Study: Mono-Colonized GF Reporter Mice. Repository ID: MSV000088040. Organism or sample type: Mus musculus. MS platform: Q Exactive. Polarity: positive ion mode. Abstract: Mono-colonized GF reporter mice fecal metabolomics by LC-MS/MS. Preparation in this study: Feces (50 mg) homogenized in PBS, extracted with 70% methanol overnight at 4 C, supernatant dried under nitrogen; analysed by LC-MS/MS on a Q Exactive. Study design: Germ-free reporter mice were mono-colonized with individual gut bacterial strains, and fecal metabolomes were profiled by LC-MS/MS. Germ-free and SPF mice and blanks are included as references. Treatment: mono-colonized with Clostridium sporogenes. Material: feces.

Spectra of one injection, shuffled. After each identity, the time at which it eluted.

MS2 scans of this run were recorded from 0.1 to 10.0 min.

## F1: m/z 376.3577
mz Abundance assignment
119.086 1.00 C9H11+
376.358 0.65 C25H46NO+ (precursor)
256.264 0.24 C16H34NO+
58.066 0.10 C3H8N+
120.089 0.08
189.858 0.08
136.113 0.07 C9H14N+
90.977 0.07
83.005 0.06
298.694 0.06
51.964 0.05
72.081 0.05 C4H10N+
55.955 0.05
Annotation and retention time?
Composition C25H46NO+; not identified further. Class: Benzene and substituted derivatives. Elutes at 4.56 min.
Possible structures for C25H46NO [M]+ (probability): 0.12 CCc1ccc(C[N+](C)(C)CCCCCCCCCCCCCCO)cc1 (in silico) | 0.88 none of these

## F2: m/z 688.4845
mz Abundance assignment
103.039 1.00 C4H7O3+
89.060 0.42 C4H9O2+
71.086 0.24 C5H11+
85.101 0.22 C6H13+
57.070 0.22 C4H9+
87.044 0.17 C4H7O2+
133.086 0.15 C6H13O3+
73.065 0.11 C4H9O+
91.889 0.11
103.075 0.09 C5H11O2+
117.091 0.08 C6H13O2+
59.050 0.07 C3H7O+
147.065 0.06 C6H11O4+
131.071 0.06 C6H11O3+
104.042 0.05
602.876 0.04
557.782 0.04
347.008 0.04
222.144 0.04
572.260 0.04
276.899 0.04
177.113 0.04
395.775 0.03
163.096 0.03
314.041 0.03
259.033 0.03
97.101 0.03
68.029 0.03
What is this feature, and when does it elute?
C33H70NO13+; most likely C33H66O13 as [M+NH4]+. No structure assigned. Class: Carboxylic acids and derivatives. Elutes at 5.63 min.
Possible structures for C33H66O13 [M+NH4]+ (probability): 0.19 CCCCCCCCCCCOCCOCCOCCOCCOCCOCCOCCOCCOCCOCCOCC(=O)O (in silico) | 0.81 none of these

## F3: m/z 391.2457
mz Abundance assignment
149.024 1.00 C8H5O3+
391.246 0.34 C21H36NaO5+ (precursor)
57.070 0.21 C4H9+
71.086 0.16 C5H11+
308.197 0.08
167.034 0.08 C8H7O4+
150.027 0.08
374.243 0.05
207.113 0.03
224.140 0.02
Annotation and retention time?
Composition C21H36NaO5+; not identified further. This ion alone may not settle the call. Elutes at 5.13 min.

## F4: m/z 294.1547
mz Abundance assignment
160.061 1.00 C6H10NO4+
276.144 0.86 C12H22NO6+ (H2O lost)
84.081 0.72 C5H10N+
132.066 0.70 C5H10NO3+
230.139 0.56 C11H20NO4+ (CH2O2 + H2O lost)
258.134 0.53 C12H20NO5+ (2 H2O lost)
130.087 0.43 C6H12NO2+
164.930 0.36
86.097 0.35 C5H12N+
88.039 0.35 C3H6NO2+
132.102 0.22 C6H14NO2+
161.064 0.19
144.103 0.19 C7H14NO2+
248.149 0.17 C11H22NO5+ (CH2O2 lost)
123.092 0.16
212.129 0.15 C11H18NO3+ (CH6O4 lost)
133.069 0.14
259.137 0.13
176.066 0.13
247.108 0.13
126.092 0.12 C7H12NO+
277.147 0.11
86.060 0.10 C4H8NO+
156.077 0.10
110.071 0.09
114.055 0.09 C5H8NO2+
97.029 0.09 C5H5O2+
85.065 0.09 C5H9O+
What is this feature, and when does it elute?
C12H24NO7+; most likely C12H23NO7 as [M+H]+. No structure assigned. Elutes at 0.37 min.
Possible structures for C12H23NO7 [M+H]+ (probability): 0.11 CC(C)CC(NC(C=O)C(O)C(O)C(O)CO)C(=O)O | 0.89 none of these

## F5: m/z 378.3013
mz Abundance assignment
378.301 1.00 C23H40NO3+ (precursor)
91.054 0.45 C7H7+
119.086 0.21 C9H11+
286.237 0.14 C16H32NO3+ (C7H8 lost)
58.066 0.10 C3H8N+
270.243 0.08 C16H32NO2+
127.039 0.06 C6H7O3+
287.240 0.05
187.946 0.04
293.743 0.04
96.048 0.04
92.058 0.04
109.029 0.04 C6H5O2+
56.026 0.03
77.919 0.03
85.028 0.03 C4H5O2+
73.014 0.03
Identity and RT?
Composition C23H40NO3+; not identified further. Elutes at 3.46 min.

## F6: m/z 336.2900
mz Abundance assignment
336.290 1.00 C21H38NO2+ (precursor)
91.054 0.36 C7H7+
244.227 0.15 C14H30NO2+ (C7H8 lost)
119.086 0.11 C9H11+
91.888 0.10
58.066 0.08 C3H8N+
91.891 0.06
329.763 0.05
156.010 0.05
97.065 0.05 C6H9O+
172.120 0.04
118.085 0.04
58.063 0.04
74.877 0.04
52.939 0.03
Identity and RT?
Composition C21H38NO2+; not identified further. Elutes at 3.11 min.

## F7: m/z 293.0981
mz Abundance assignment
160.061 1.00 C6H10NO4+
132.066 0.62 C5H10NO3+
80.948 0.17
293.098 0.09 C10H17N2O8+ (precursor)
86.060 0.08 C4H8NO+
114.055 0.07 C5H8NO2+
161.064 0.06
82.945 0.06
90.977 0.05
88.039 0.05 C3H6NO2+
74.060 0.04 C3H8NO+
84.081 0.04
178.946 0.04
133.069 0.03
130.087 0.03
102.055 0.03 C4H8NO2+
What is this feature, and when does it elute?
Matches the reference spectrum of EDTA. Formula C10H16N2O8, ion [M+H]+, structure O=C(O)CN(CCN(CC(=O)O)CC(=O)O)CC(=O)O. Compound class: Organic acids and derivatives / Carboxylic acids and derivatives. Elutes at 0.29 min.

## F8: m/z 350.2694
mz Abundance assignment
350.269 1.00 C21H36NO3+ (precursor)
91.054 0.40 C7H7+
258.207 0.14 C14H28NO3+ (C7H8 lost)
58.066 0.11 C3H8N+
135.081 0.10 C9H11O+
242.211 0.06 C14H28NO2+
90.977 0.04
214.180 0.04 C12H24NO2+
271.060 0.04
92.058 0.04
259.209 0.03
119.086 0.02 C9H11+
172.999 0.02
169.798 0.02
146.810 0.02
117.070 0.02 C9H9+
205.183 0.02
86.061 0.01
63.900 0.01
What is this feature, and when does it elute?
Composition C21H36NO3+; not identified further. Elutes at 3.12 min.
Possible structures for C21H36NO3 [M]+ (probability): 0.13 C[N+](C)(CCCCCCCCCCC(O)C(=O)O)Cc1ccccc1 (in silico) | 0.87 none of these

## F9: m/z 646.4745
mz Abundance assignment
89.060 1.00 C4H9O2+
133.086 0.52 C6H13O3+
71.086 0.28 C5H11+
85.101 0.23 C6H13+
57.070 0.19 C4H9+
73.065 0.10 C4H9O+
91.889 0.10
117.091 0.07 C6H13O2+
455.386 0.07
232.163 0.07
177.112 0.07 C8H17O4+
130.012 0.06
232.074 0.06
174.074 0.06
133.825 0.06
76.043 0.05
51.054 0.04
What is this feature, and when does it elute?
C31H68NO12+; most likely C31H64O12 as [M+NH4]+. No structure assigned. Class: Organooxygen compounds. Elutes at 5.03 min.
Possible structures for C31H64O12 [M+NH4]+ (probability): 0.45 CCCCCCCCCOCCOCCOCCOCCOCCOCCOCCOCCOCCOCCOCCO | 0.55 none of these

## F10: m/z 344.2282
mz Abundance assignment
89.060 1.00 C4H9O2+
133.086 0.62 C6H13O3+
327.201 0.19 C14H31O8+ (NH3 lost)
86.097 0.13
116.071 0.12
177.112 0.10 C8H17O4+
70.066 0.08
72.081 0.07
201.124 0.06
328.205 0.06
134.090 0.05
90.063 0.05
239.148 0.04
84.081 0.04
87.044 0.03
132.102 0.02
129.094 0.02
166.046 0.02
129.103 0.02
187.108 0.02
213.960 0.02
73.065 0.02
194.154 0.02
Which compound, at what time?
Best structure, with high confidence: heptaethylene glycol, OCCOCCOCCOCCOCCOCCOCCO (C14H30O8, [M+NH4]+). Class: Organooxygen compounds. Elutes at 2.20 min.
Possible structures for C14H30O8 [M+NH4]+ (probability): 0.94 heptaethylene glycol, OCCOCCOCCOCCOCCOCCOCCO | 0.06 none of these

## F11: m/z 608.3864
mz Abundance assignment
89.060 1.00 C4H9O2+
133.086 0.60 C6H13O3+
87.044 0.14 C4H7O2+
177.113 0.08 C8H17O4+
131.071 0.05
134.090 0.04
90.063 0.04
86.097 0.03
107.070 0.02
Which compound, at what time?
Formula C26H54O14, ion [M+NH4]+. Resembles HO-PEG13-OH (C(COCCOCCOCCOCCOCCOCCOCCOCCO)OCCOCCOCCOCCO) but not peak for peak; possibly an isomer. Elutes at 2.78 min.

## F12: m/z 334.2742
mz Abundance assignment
119.086 1.00 C9H11+
334.274 0.44 C21H36NO2+ (precursor)
214.181 0.19 C12H24NO2+
120.089 0.10
58.066 0.07 C3H8N+
91.054 0.02
Annotation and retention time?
C21H36NO2+; most likely C21H36NO2 as [M]+. No structure assigned. Class: Benzene and substituted derivatives. Elutes at 3.73 min.
Possible structures for C21H36NO2 [M]+ (probability): 0.13 CCc1ccc(C[N+](C)(C)CCCCCCCCCC(=O)O)cc1 (in silico) | 0.87 none of these

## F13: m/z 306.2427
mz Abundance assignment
306.243 1.00 C19H32NO2+ (precursor)
91.054 0.48 C7H7+
214.180 0.25 C12H24NO2+ (C7H8 lost)
58.066 0.13 C3H8N+
92.058 0.03
215.184 0.03
119.086 0.02
Annotation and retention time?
Composition C19H32NO2+; not identified further. Class: Benzene and substituted derivatives. Elutes at 3.42 min.

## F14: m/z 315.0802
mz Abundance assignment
315.080 1.00 C10H16N2NaO8+ (precursor)
70.065 0.63 C4H8N+
210.124 0.55
136.062 0.31
84.045 0.27 C4H6NO+
84.081 0.24 C5H10N+
273.156 0.24
97.029 0.18 C5H5O2+
158.093 0.18
116.071 0.17 C5H10NO2+
297.156 0.17
71.049 0.15 C4H7O+
152.057 0.14
169.061 0.10 C7H9N2O3+
102.055 0.10 C4H8NO2+
158.082 0.10 C7H12NO3+
130.050 0.09 C5H8NO3+
72.081 0.09 C4H10N+
211.128 0.09
115.087 0.08 C5H11N2O+
130.087 0.08 C6H12NO2+
296.074 0.08
182.043 0.07 C6H9NNaO4+
80.948 0.07
114.066 0.06
209.056 0.06 C9H9N2O4+
228.134 0.06
137.046 0.06
Which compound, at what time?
C10H16N2NaO8+; most likely C10H16N2O8 as [M+Na]+. No structure assigned. Class: Carboxylic acids and derivatives. This ion alone may not settle the call. Elutes at 0.32 min.

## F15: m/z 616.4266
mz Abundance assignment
103.039 1.00 C4H7O3+
89.060 0.55 C4H9O2+
71.086 0.38 C5H11+
85.101 0.24 C6H13+
133.086 0.19 C6H13O3+
87.044 0.16 C4H7O2+
57.070 0.15 C4H9+
147.065 0.10 C6H11O4+
59.050 0.07 C3H7O+
104.042 0.07
73.065 0.07 C4H9O+
117.091 0.07 C6H13O2+
90.977 0.07
264.279 0.06
309.677 0.06
118.112 0.06
171.057 0.06
71.965 0.06
407.060 0.06
229.241 0.06
Annotation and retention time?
C29H62NO12+; most likely C29H58O12 as [M+NH4]+. No structure assigned. Class: Carboxylic acids and derivatives. Elutes at 5.08 min.
Possible structures for C29H58O12 [M+NH4]+ (probability): 0.49 CCCCCCCCCOCCOCCOCCOCCOCCOCCOCCOCCOCCOCC(=O)O | 0.04 CCCCCCCCCOCCOCCOC(=O)COCCOCCOCCOCCOCCOCCOCCO (in silico) | 0.47 none of these

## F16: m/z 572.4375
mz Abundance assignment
89.060 1.00 C4H9O2+
385.274 0.42
133.086 0.40 C6H13O3+
57.070 0.32 C4H9+
71.086 0.28 C5H11+
85.101 0.24 C6H13+
313.274 0.18 C19H37O3+
105.070 0.15 C8H9+
81.070 0.13 C6H9+
155.011 0.11
177.113 0.11 C8H17O4+
117.091 0.09 C6H13O2+
95.086 0.09 C7H11+
87.044 0.08 C4H7O2+
73.065 0.08 C4H9O+
79.054 0.08 C6H7+
229.217 0.08 C14H29O2+
98.984 0.08
67.055 0.08 C5H7+
69.070 0.07 C5H9+
107.086 0.07 C8H11+
131.086 0.07 C10H11+
133.101 0.06 C10H13+
524.098 0.06
119.086 0.06 C9H11+
99.117 0.06 C7H15+
566.449 0.05
109.101 0.05 C8H13+
Identity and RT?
C28H62NO10+; most likely C28H58O10 as [M+NH4]+. No structure assigned. Class: Organooxygen compounds. Elutes at 5.35 min.
Possible structures for C28H58O10 [M+NH4]+ (probability): 0.44 CCCCCCCCCCOCCOCCOCCOCCOCCOCCOCCOCCOCCO | 0.56 none of these

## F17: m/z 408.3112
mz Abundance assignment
354.279 1.00 C24H36NO+ (3 H2O lost)
337.253 0.69 C24H33O+ (H9NO3 lost)
319.242 0.37 C24H31+ (H11NO4 lost)
209.133 0.32 C16H17+
355.282 0.30
227.143 0.23
100.076 0.19 C5H10NO+
372.291 0.17 C24H38NO2+ (2 H2O lost)
338.257 0.15
213.164 0.15 C16H21+
159.117 0.14 C12H15+
199.149 0.12 C15H19+
225.165 0.09
107.086 0.09 C8H11+
95.086 0.09 C7H11+
320.246 0.09
133.102 0.08 C10H13+
241.195 0.08
119.086 0.08 C9H11+
211.149 0.08 C16H19+
81.070 0.07 C6H9+
91.889 0.07
145.102 0.07 C11H13+
223.148 0.07 C17H19+
147.117 0.07 C11H15+
373.294 0.07
210.136 0.06
173.133 0.06 C13H17+
What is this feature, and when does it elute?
C24H42NO4+; most likely C24H41NO4 as [M+H]+. No structure assigned. Class: Steroids and steroid derivatives. Elutes at 3.92 min.
Possible structures for C24H41NO4 [M+H]+ (probability): 0.45 CC(CCC(N)=O)C1CCC2C3C(O)CC4CC(O)CCC4(C)C3CC(O)C12C | 0.05 CC(CCC(=O)O)C1CCC2C3C(O)CC4CC(N)CCC4(C)C3CC(O)C12C | 0.50 none of these

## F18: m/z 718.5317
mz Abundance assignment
89.060 1.00 C4H9O2+
133.086 0.41 C6H13O3+
57.070 0.22 C4H9+
85.101 0.19 C6H13+
71.086 0.16 C5H11+
87.044 0.11 C4H7O2+
117.091 0.09 C6H13O2+
177.112 0.09 C8H17O4+
73.065 0.09 C4H9O+
97.101 0.04
90.063 0.03
243.232 0.03
131.071 0.02
287.258 0.02
86.105 0.02
99.117 0.02
What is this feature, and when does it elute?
C35H76NO13+; most likely C35H72O13 as [M+NH4]+. No structure assigned. Class: Organooxygen compounds. Elutes at 5.59 min.
Possible structures for C35H72O13 [M+NH4]+ (probability): 0.48 CCCCCCCCCCCOCCOCCOCCOCCOCCOCCOCCOCCOCCOCCOCCOCCO | 0.52 none of these

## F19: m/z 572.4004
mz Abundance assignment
103.039 1.00 C4H7O3+
89.060 0.47 C4H9O2+
71.086 0.31 C5H11+
85.101 0.21 C6H13+
87.044 0.13 C4H7O2+
133.086 0.13 C6H13O3+
103.076 0.12 C5H11O2+
117.091 0.11 C6H13O2+
91.889 0.10
57.070 0.10 C4H9+
147.065 0.09 C6H11O4+
131.070 0.06 C6H11O3+
177.112 0.06 C8H17O4+
59.050 0.05 C3H7O+
73.065 0.05 C4H9O+
173.153 0.04
385.467 0.04
314.773 0.04
244.957 0.04
215.200 0.04
147.102 0.03
184.073 0.03
69.070 0.03
135.885 0.03
Which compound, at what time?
C27H58NO11+; most likely C27H54O11 as [M+NH4]+. No structure assigned. Elutes at 5.08 min.
Possible structures for C27H54O11 [M+NH4]+ (probability): 0.21 CCCCCCCCCOCCOCCOCCOCCOCCOCCOCCOCCOCC(=O)O (in silico) | 0.79 none of these
